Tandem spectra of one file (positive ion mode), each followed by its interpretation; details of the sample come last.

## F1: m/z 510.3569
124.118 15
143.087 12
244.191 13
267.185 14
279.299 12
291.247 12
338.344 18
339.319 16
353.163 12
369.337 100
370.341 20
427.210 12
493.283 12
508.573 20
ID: Fragments are those of a lysophosphatidylethanolamine. Mass fits LPE 20:0, C25H52NO7P, as [M+H]+. tR 8.2 min.
Fragment ions: 369.337 C23H45O3+ (loss of C2H8NO4P); 244.191 C13H26NO3+

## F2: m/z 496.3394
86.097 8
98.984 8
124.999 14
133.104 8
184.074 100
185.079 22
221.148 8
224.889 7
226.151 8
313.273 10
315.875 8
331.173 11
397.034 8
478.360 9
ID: Ion formula C24H51NO7P+; adduct and structure open. tR 6.7 min.
Fragment ions: 313.273 C19H37O3+ (loss of C5H14NO4P); 124.999 C2H6O4P+; 98.984 H4O4P+; 86.097 C5H12N+

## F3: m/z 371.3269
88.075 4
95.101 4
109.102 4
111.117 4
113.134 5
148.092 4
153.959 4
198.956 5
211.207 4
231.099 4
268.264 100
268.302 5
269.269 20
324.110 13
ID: Ion formula C21H43N2O3+; adduct and structure open. tR 6.1 min.
Fragment ions: 268.302 C18H38N+ (loss of C3H5NO3); 268.264 C17H34NO+ (loss of C4H9NO2); 111.117 C8H15+

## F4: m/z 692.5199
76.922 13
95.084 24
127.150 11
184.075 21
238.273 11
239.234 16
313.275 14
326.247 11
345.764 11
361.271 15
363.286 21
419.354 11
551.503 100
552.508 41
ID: Ion formula C37H75NO8P+; adduct and structure open. Likely class: Glycerophospholipids. tR 8.6 min.
Fragment ions: 551.503 C35H67O4+ (loss of C2H8NO4P); 361.271 C23H37O3+; 313.275 C19H37O3+; 184.075 C12H10NO+; 95.084 C7H11+

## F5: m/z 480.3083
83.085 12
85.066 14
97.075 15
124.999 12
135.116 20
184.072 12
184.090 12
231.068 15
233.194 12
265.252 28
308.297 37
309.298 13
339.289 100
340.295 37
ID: Ion formula C23H47NO7P+; adduct and structure open. Likely class: Glycerophospholipids. tR 6.9 min.
Fragment ions: 339.289 C21H39O3+ (loss of C2H8NO4P); 265.252 C18H33O+; 184.072 C5H15NO4P+; 135.116 C10H15+; 124.999 C2H6O4P+; 85.066 C5H9O+; 83.085 C6H11+

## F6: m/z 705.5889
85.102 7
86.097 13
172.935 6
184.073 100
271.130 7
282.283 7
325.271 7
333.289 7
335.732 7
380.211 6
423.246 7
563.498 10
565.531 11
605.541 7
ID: sphingomyelin; SM 34:0;O2; C39H81N2O6P; [M+H]+. tR 8.9 min.
Fragment ions: 565.531 C35H69N2O3+ (loss of C4H13O3P); 325.271 C20H37O3+; 184.073 C5H15NO4P+; 86.097 C5H12N+

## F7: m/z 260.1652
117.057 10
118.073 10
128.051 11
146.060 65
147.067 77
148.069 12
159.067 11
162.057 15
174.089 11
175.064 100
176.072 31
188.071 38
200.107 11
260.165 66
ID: Formula C16H21NO2, ion [M+H]+. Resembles 2-heptyl-3-hydroxy-4(1H)-Quinolone (CCCCCCCc1[nH]c2ccccc2c(=O)c1O) but not peak for peak; possibly an isomer. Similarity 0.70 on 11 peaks. tR 8.8 min.
Fragment ions: 260.165 C16H22NO2+ (precursor); 200.107 C13H14NO+ (loss of C3H8O); 188.071 C11H10NO2+ (loss of C5H12); 176.072 C10H10NO2+ (loss of C6H12); 175.064 C10H9NO2+•; 147.067 C9H9NO+•; 146.060 C9H8NO+ (loss of C7H14O)

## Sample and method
Source: Pseudomonas aeruginosa
Acquired on: maXis
Treatment: no bicarbonate (control)
Strain: PACF08
Dataset: Bicarbonate and Pseudomonas 3D
